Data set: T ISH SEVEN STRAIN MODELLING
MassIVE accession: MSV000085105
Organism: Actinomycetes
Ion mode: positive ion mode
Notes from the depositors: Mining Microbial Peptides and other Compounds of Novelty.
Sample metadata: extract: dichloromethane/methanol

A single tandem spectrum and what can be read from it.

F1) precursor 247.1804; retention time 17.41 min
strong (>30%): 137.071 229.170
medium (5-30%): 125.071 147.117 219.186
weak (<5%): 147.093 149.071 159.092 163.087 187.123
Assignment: Ion formula C15H23N2O+; adduct and structure open. Confidence 0.93.
Peak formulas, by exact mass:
125.071 C6H9N2O+ (loss of C9H14)
137.071 C7H9N2O+ (loss of C8H14)
147.117 C11H15+ (loss of C4H8N2O)
149.071 C8H9N2O+ (loss of C7H14)
159.092 C10H11N2+ (loss of C5H12O)
163.087 C9H11N2O+ (loss of C6H12)
219.186 C14H23N2+ (loss of CO)
229.170 C15H21N2+ (loss of H2O)
